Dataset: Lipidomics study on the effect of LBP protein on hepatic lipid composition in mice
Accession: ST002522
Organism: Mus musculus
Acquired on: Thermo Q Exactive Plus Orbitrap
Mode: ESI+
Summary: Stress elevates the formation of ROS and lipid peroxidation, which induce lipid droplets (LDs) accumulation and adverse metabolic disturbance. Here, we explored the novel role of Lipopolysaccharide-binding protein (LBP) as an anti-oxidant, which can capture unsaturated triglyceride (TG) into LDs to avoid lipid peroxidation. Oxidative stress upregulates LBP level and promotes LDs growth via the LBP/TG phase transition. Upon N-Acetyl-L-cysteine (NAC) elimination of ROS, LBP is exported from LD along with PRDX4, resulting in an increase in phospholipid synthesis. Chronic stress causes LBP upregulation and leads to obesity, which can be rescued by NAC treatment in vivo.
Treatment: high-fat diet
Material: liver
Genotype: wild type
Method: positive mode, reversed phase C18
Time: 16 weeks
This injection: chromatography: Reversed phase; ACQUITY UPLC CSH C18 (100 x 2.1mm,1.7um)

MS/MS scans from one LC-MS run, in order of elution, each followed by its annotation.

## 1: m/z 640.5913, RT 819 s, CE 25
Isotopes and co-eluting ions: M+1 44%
85.1022 6 C6H13+
95.0861 10 C7H11+
109.1014 10 C8H13+
190.1754 7
209.9415 7
339.2903 88
341.2650 8
341.3066 100 C21H41O3+
352.0619 7
379.1150 6
605.5551 83 C39H73O4+ (H2O + NH3 lost)
Call: Fragments are those of a diacylglycerol. Mass fits DG 18:0_18:1, C39H74O5, as [M+NH4]+.

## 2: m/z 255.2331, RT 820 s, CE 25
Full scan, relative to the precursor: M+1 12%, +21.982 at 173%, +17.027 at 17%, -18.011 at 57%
81.0707 83 C6H9+
83.0863 62 C6H11+
95.0863 100 C7H11+
97.0657 45 C6H9O+
97.1020 67 C7H13+
107.0865 50 C8H11+
109.1019 59 C8H13+
111.0450 40
111.0818 39 C7H11O+
121.1020 68 C9H13+
123.1171 49 C9H15+
135.1176 93 C10H15+
139.1125 45 C9H15O+
149.1331 59
163.1490 43
219.2117 81 C16H27+ (2 H2O lost)
237.1867 53
237.2220 45
Call: Composition C16H31O2+; not identified further. Likely class: Fatty Acyls. (p = 1.00)

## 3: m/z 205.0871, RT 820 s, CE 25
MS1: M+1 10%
84.9605 3
90.9776 2
121.0292 2
121.1021 1
149.0240 100 C8H5O3+ (C4H8 lost)
167.0350 1
187.1493 1
205.0873 1 precursor
Call: Composition C12H13O3+; not identified further. (p = 0.99)

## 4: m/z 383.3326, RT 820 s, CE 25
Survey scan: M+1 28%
81.0707 4 C6H9+
90.9774 2
95.0863 2 C7H11+
107.0500 1 C7H7O+
125.0311 1
130.0796 1 C10H10+•
144.8845 1
164.9207 2
175.1130 1 C12H15O+
246.9458 1
313.2892 1
383.3322 100 precursor
Call: Composition C27H43O+; not identified further. Likely class: Steroids and steroid derivatives. (p = 0.99).
Candidates, with the chance of each: 0.20 3,5-cholestadien-7-one, CC(C)CCCC(C)C1CCC2C3C(=O)C=C4C=CCCC4(C)C3CCC12C as [M+H]+ | 0.12 CC(C)CCCC(C)C1CCC2C3=CC=C4CC(=O)CCC4(C)C3CCC21C as [M+H]+ | 0.06 7-Oxocholesterol, CC(C)CCCC(C)C1CCC2C3C(=O)C=C4CC(O)CCC4(C)C3CCC12C as [M+H-H2O]+ | 0.05 CC(C)CCCC(C)C1CCC2C3C(C=O)=C4C=CCCC4(C)C3CCC12C as [M+H]+ | 0.03 CC(C)CCCC(C)C1CCC2C3CC(=O)C4=CC=CCC4(C)C3CCC12C as [M+H]+ | 0.54 not listed

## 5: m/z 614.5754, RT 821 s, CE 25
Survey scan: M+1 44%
89.0608 67
109.1024 16 C8H13+
133.0866 75
144.8930 13
152.8938 11
158.9316 12
177.1123 19
239.0962 14
313.2753 68 C19H37O3+
341.2674 21
341.3067 57 C21H41O3+
356.0708 12
357.0700 31
358.0672 15
415.2607 25
579.5383 100 C37H71O4+ (H2O + NH3 lost)
Call: DG 16:0_18:0, C37H72O5, [M+NH4]+; diacylglycerol by its class-specific fragments.

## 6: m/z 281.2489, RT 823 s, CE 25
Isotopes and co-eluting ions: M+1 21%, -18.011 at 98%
81.0709 91 C6H9+
82.9458 64
83.0865 78 C6H11+
95.0864 95 C7H11+
97.1022 100 C7H13+
109.1019 64 C8H13+
111.1177 38 C8H15+
121.1019 32 C9H13+
123.1178 36 C9H15+
133.1022 49 C10H13+
137.1329 28 C10H17+
147.1176 40 C11H15+
150.0275 30
161.1332 35
245.2276 74 C18H29+ (2 H2O lost)
263.1656 32
263.2018 37
263.2378 72
Call: Composition C18H33O2+; not identified further. Likely class: Fatty Acyls. (p = 1.00)

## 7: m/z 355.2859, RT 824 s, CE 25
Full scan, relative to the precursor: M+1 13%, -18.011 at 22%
81.0709 15 C6H9+
83.0865 14 C6H11+
90.9777 7
95.0865 19 C7H11+
97.1020 12 C7H13+
109.1018 17 C8H13+
111.1182 6 C8H15+
123.1179 12 C9H15+
129.0554 7 C6H9O3+
133.1018 6 C10H13+
141.1278 7 C9H17O+
192.1431 6
229.2550 10 C15H33O+
245.2281 11 C18H29+
263.2375 13
285.0109 8
308.9035 6
355.2853 100 precursor
Call: Composition C21H39O4+; not identified further. (p = 0.99)

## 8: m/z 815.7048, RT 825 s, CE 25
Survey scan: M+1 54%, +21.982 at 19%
86.0972 4
125.0005 2
184.0743 100 C5H15NO4P+
341.3850 1
777.8359 1
Call: Lipid: SM 42:1;O2 (C47H95N2O6P, [M+H]+).

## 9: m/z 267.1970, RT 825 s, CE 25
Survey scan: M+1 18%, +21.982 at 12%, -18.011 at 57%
81.0709 25 C6H9+
93.0706 14 C7H9+
95.0863 38 C7H11+
97.1024 12 C7H13+
109.1021 18 C8H13+
113.0972 13 C7H13O+
119.0866 17 C9H11+
121.1018 15 C9H13+
123.1180 14 C9H15+
133.1024 18 C10H13+
137.0966 17 C9H13O+
147.1180 23 C11H15+
203.1810 20 C15H23+ (CH2O2 + H2O lost)
221.1904 34
228.1451 18
239.2019 29 C15H27O2+ (CO lost)
249.1862 97 C16H25O2+ (H2O lost)
267.1968 100 precursor
Call: Composition C16H27O3+; not identified further. (p = 1.00)

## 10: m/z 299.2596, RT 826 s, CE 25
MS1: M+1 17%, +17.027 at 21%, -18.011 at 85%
81.0710 82 C6H9+
83.0866 71 C6H11+
95.0863 86 C7H11+
97.1021 100 C7H13+
109.1020 71 C8H13+
111.1177 58 C8H15+
121.1025 33 C9H13+
123.1178 44 C9H15+
133.1019 32 C10H13+
141.1284 50 C9H17O+
147.1176 34 C11H15+
155.1441 33 C10H19O+
161.1331 31 C12H17+
164.9218 46
189.1651 29
245.2266 75
263.2392 64 C18H31O+ (2 H2O lost)
299.2599 35 precursor
Call: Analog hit: FA 18:2 | [M+H]+ | delta +18.0106 | +H2O. That gives C18H35O3+. The scaffold is a hypothesis.

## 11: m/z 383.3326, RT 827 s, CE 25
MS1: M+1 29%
81.0708 4 C6H9+
83.0864 1 C6H11+
90.9773 1
95.0861 1 C7H11+
97.1017 1 C7H13+
109.1023 1 C8H13+
157.1019 1 C12H13+
163.1490 1 C12H19+
164.9215 2
175.1112 1
246.9179 1
246.9459 1
247.2425 1
315.1904 1
336.9343 1
348.1989 1
365.3237 1 C27H41+ (H2O lost)
383.3322 100 precursor
Call: Composition C27H43O+; not identified further. Likely class: Steroids and steroid derivatives. (p = 0.99).
Candidates, with the chance of each: 0.20 3,5-cholestadien-7-one, CC(C)CCCC(C)C1CCC2C3C(=O)C=C4C=CCCC4(C)C3CCC12C as [M+H]+ | 0.12 CC(C)CCCC(C)C1CCC2C3=CC=C4CC(=O)CCC4(C)C3CCC21C as [M+H]+ | 0.06 7-Oxocholesterol, CC(C)CCCC(C)C1CCC2C3C(=O)C=C4CC(O)CCC4(C)C3CCC12C as [M+H-H2O]+ | 0.05 CC(C)CCCC(C)C1CCC2C3C(C=O)=C4C=CCCC4(C)C3CCC12C as [M+H]+ | 0.03 CC(C)CCCC(C)C1CCC2C3CC(=O)C4=CC=CCC4(C)C3CCC12C as [M+H]+ | 0.54 not listed

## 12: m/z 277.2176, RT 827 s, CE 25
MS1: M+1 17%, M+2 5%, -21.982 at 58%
81.0707 10 C6H9+
93.0706 6 C7H9+
95.0864 9 C7H11+
109.1021 8 C8H13+
119.0861 19 C9H11+
121.1019 12 C9H13+
133.1018 18 C10H13+
135.1175 10 C10H15+
147.1177 12 C11H15+
149.1337 11 C11H17+
161.1333 7 C12H17+
165.0918 11 C10H13O2+
179.1439 7 C12H19O+ (C6H10O lost)
231.2117 29 C17H27+ (CH2O2 lost)
241.1962 10 C18H25+ (2 H2O lost)
249.2225 14 C17H29O+ (CO lost)
259.2064 19
277.2170 100 precursor
Call: Composition C18H29O2+; not identified further. (p = 1.00)

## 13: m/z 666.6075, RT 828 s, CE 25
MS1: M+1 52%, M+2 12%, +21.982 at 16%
81.0708 7 C6H9+
85.1024 6 C6H13+
95.0869 8 C7H11+
109.1021 8 C8H13+
128.0963 5
245.2258 5
253.2973 6
263.2378 7
276.0705 6
311.9013 6
337.2755 85 C21H37O3+
339.2899 11
369.3378 100
405.7459 6
631.5685 73
Call: Level 3: DG 18:2_20:0 | C41H76O5 | [M+NH4]+.

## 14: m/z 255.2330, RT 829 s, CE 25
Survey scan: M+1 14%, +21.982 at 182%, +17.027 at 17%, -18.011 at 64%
81.0708 80 C6H9+
83.0865 60 C6H11+
93.0706 49 C7H9+
95.0866 100 C7H11+
97.0658 57 C6H9O+
97.1020 61 C7H13+
107.0865 51 C8H11+
109.1022 63 C8H13+
121.1018 96 C9H13+
123.1179 50 C9H15+
135.1178 95 C10H15+
149.1336 79
153.1281 44 C10H17O+
163.1485 56
219.2111 91
237.1865 74
237.2232 47 C16H29O+ (H2O lost)
255.2328 58 precursor
Call: Composition C16H31O2+; not identified further. Likely class: Fatty Acyls. (p = 1.00)

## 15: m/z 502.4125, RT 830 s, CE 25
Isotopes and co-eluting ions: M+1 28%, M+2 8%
88.1130 21
95.0862 10 C7H11+
109.1022 23 C8H13+
173.1189 14 C9H17O3+
189.1118 12
229.1446 50 C12H21O4+
313.2741 80
417.1231 11
442.1812 9
467.3767 100 C28H51O5+ (H2O + NH3 lost)
Call: Composition C28H56NO6+; not identified further. Likely class: Glycerolipids. (p = 1.00)

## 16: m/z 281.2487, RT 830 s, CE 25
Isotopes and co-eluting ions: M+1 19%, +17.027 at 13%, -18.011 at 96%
81.0710 90 C6H9+
82.9458 67
83.0864 78 C6H11+
95.0865 100 C7H11+
97.1021 99 C7H13+
107.0863 32 C8H11+
109.1021 76 C8H13+
111.1178 42 C8H15+
121.1019 40 C9H13+
123.1175 52 C9H15+
133.1021 44 C10H13+
147.1176 35 C11H15+
161.1341 36
165.1284 35 C11H17O+
245.2276 90 C18H29+ (2 H2O lost)
263.1657 30
263.2348 66
281.2482 30 precursor
Call: Composition C18H33O2+; not identified further. Likely class: Fatty Acyls. (p = 1.00)

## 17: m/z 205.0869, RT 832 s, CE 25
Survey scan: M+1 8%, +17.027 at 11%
84.9606 3
90.9774 2
121.0290 2
121.1019 1
149.0240 100 C8H5O3+ (C4H8 lost)
167.0349 1
Call: Composition C12H13O3+; not identified further. Likely class: Benzene and substituted derivatives. (p = 1.00)

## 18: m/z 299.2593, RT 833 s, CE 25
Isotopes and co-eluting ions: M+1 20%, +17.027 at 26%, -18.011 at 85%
81.0709 86 C6H9+
83.0866 87 C6H11+
95.0864 100 C7H11+
97.1021 95 C7H13+
109.1020 90 C8H13+
111.1175 52 C8H15+
121.1020 36 C9H13+
123.1175 44 C9H15+
133.1017 30 C10H13+
137.1333 33 C10H17+
141.1285 29 C9H17O+
155.1440 40 C10H19O+
161.1340 34 C12H17+
164.9211 36
245.2277 74 C18H29+ (3 H2O lost)
253.2536 42
263.2369 79
299.2597 44 precursor
Call: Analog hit: FA 18:2 | [M+H]+ | delta +18.0106 | +H2O. Ion formula C18H35O3+. The scaffold is a hypothesis.

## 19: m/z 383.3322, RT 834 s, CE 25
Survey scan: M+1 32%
81.0709 3 C6H9+
83.0864 1 C6H11+
90.9772 2
95.0863 2 C7H11+
97.1022 1 C7H13+
107.0501 1 C7H7O+
109.1016 1 C8H13+
138.1644 1
157.1018 1 C12H13+
163.1488 1 C12H19+
164.9215 2
185.1210 1
246.9465 1
247.2414 1
365.3238 1 C27H41+ (H2O lost)
383.3320 100 precursor
Call: Composition C27H43O+; not identified further. Likely class: Steroids and steroid derivatives. (p = 0.99).
Candidates, with the chance of each: 0.21 3,5-cholestadien-7-one, CC(C)CCCC(C)C1CCC2C3C(=O)C=C4C=CCCC4(C)C3CCC12C as [M+H]+ | 0.12 CC(C)CCCC(C)C1CCC2C3=CC=C4CC(=O)CCC4(C)C3CCC21C as [M+H]+ | 0.06 7-Oxocholesterol, CC(C)CCCC(C)C1CCC2C3C(=O)C=C4CC(O)CCC4(C)C3CCC12C as [M+H-H2O]+ | 0.05 CC(C)CCCC(C)C1CCC2C3C(C=O)=C4C=CCCC4(C)C3CCC12C as [M+H]+ | 0.03 CC(C)CCCC(C)C1CCC2C3CC(=O)C4=CC=CCC4(C)C3CCC12C as [M+H]+ | 0.53 not listed

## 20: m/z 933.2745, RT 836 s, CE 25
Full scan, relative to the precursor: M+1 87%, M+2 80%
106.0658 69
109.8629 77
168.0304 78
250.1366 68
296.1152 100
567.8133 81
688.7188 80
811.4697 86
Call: No annotation.

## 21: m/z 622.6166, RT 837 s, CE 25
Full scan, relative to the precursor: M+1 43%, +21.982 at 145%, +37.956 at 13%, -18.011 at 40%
95.0869 1
110.9258 1
111.8689 1
135.1175 1
168.0327 1
227.1647 2
227.1867 2
236.2397 3
250.2557 2
252.2684 8
264.2357 2
264.2697 100
282.2802 13
340.3630 2
533.1842 1
586.5938 4
604.6072 14 C40H78NO2+ (H2O lost)
Call: [M+H]+ of Cer 18:1;O2/22:0, C40H79NO3 (rule-based lipid annotation).

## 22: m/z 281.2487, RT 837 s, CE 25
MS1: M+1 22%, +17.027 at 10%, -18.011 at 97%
81.0708 92 C6H9+
82.9459 88
83.0865 96 C6H11+
95.0864 100 C7H11+
97.1021 92 C7H13+
109.1023 92 C8H13+
111.1178 47 C8H15+
121.1021 38 C9H13+
123.1178 60 C9H15+
133.1021 43 C10H13+
147.1178 41 C11H15+
149.1336 36 C11H17+
151.1124 34 C10H15O+
161.1338 44
245.2275 81 C18H29+ (2 H2O lost)
263.1655 36
263.2021 42
263.2386 73 C18H31O+ (H2O lost)
Call: Composition C18H33O2+; not identified further. Likely class: Fatty Acyls. (p = 1.00)

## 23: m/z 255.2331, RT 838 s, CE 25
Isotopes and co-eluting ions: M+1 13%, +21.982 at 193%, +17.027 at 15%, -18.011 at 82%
81.0705 95 C6H9+
83.0863 75 C6H11+
85.1021 42 C6H13+
95.0866 94 C7H11+
97.1019 55 C7H13+
107.0860 52 C8H11+
109.1019 60 C8H13+
121.1018 74 C9H13+
123.1175 69 C9H15+
125.0967 41 C8H13O+
135.1182 94 C10H15+
139.1123 44 C9H15O+
149.1331 54
153.1283 48 C10H17O+
219.2116 100 C16H27+ (2 H2O lost)
237.1856 46
237.2221 49
255.2327 59 precursor
Call: Composition C16H31O2+; not identified further. Likely class: Fatty Acyls. (p = 1.00)

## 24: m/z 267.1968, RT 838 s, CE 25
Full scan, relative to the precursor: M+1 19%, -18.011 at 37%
81.0709 20 C6H9+
95.0862 28 C7H11+
97.0656 11 C6H9O+
107.0865 11 C8H11+
109.1021 17 C8H13+
121.1022 12 C9H13+
133.1021 18 C10H13+
137.0964 10 C9H13O+
147.1176 16 C11H15+
151.1129 13 C10H15O+
203.1802 21 C15H23+ (CH2O2 + H2O lost)
221.1894 25
228.8321 10
231.1750 12
239.2016 25 C15H27O2+ (CO lost)
249.1862 100 C16H25O2+ (H2O lost)
249.2202 11
267.1967 86 precursor
Call: Composition C16H27O3+; not identified further. (p = 1.00)

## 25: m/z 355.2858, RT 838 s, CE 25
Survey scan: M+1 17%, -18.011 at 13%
81.0708 20 C6H9+
83.0862 12 C6H11+
90.9778 10
95.0864 20 C7H11+
97.1020 14 C7H13+
109.1022 15 C8H13+
111.1175 7 C8H15+
121.1019 6 C9H13+
123.1176 11 C9H15+
135.1175 7 C10H15+
218.9193 7
230.7696 6
245.2274 12
258.7125 5
263.2374 10
299.2623 6
308.9036 9
355.2856 100 precursor
Call: Composition C21H39O4+; not identified further. (p = 0.99)

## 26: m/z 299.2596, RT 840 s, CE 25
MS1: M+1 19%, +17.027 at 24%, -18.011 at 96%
81.0710 76 C6H9+
83.0865 100 C6H11+
95.0862 99 C7H11+
97.1020 85 C7H13+
109.1023 79 C8H13+
111.1176 56 C8H15+
121.1019 43 C9H13+
123.1175 53 C9H15+
133.1023 50 C10H13+
137.1341 32 C10H17+
141.1280 47 C9H17O+
155.1441 54 C10H19O+
164.9217 38
175.1487 38
245.2282 82 C18H29+ (3 H2O lost)
257.1762 38
263.2377 75
299.2599 39 precursor
Call: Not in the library, but it fragments like FA 18:2 offset by +18.0106 = +H2O. That gives C18H35O3+. The formula is firmer than the structure.

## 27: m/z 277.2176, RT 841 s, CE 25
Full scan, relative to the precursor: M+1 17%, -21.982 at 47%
81.0709 10 C6H9+
93.0709 7 C7H9+
95.0865 7 C7H11+
107.0864 7 C8H11+
119.0862 11 C9H11+
121.1018 7 C9H13+
133.1018 20 C10H13+
135.1175 10 C10H15+
147.1173 11 C11H15+
164.9215 8
165.0920 8 C10H13O2+
179.1080 7 C11H15O2+ (C7H14 lost)
179.1438 7 C12H19O+ (C6H10O lost)
231.2123 26 C17H27+ (CH2O2 lost)
241.1963 10 C18H25+ (2 H2O lost)
249.2220 13
259.2073 14 C18H27O+ (H2O lost)
277.2173 100 precursor
Call: Composition C18H29O2+; not identified further. (p = 1.00)

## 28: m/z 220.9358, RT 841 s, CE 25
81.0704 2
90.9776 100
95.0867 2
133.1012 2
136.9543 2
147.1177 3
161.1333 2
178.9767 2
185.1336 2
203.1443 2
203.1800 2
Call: No annotation.

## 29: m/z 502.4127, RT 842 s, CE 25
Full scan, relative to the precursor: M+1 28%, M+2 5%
88.1130 11
109.1022 17 C8H13+
144.8784 11
173.1189 14 C9H17O3+
197.1994 11
215.1299 12 C11H19O4+
229.1445 59 C12H21O4+
313.2733 84
379.9410 11
431.1360 11
467.3773 100 C28H51O5+ (H2O + NH3 lost)
Call: Best ion formula, uncertain: C28H56NO6+.
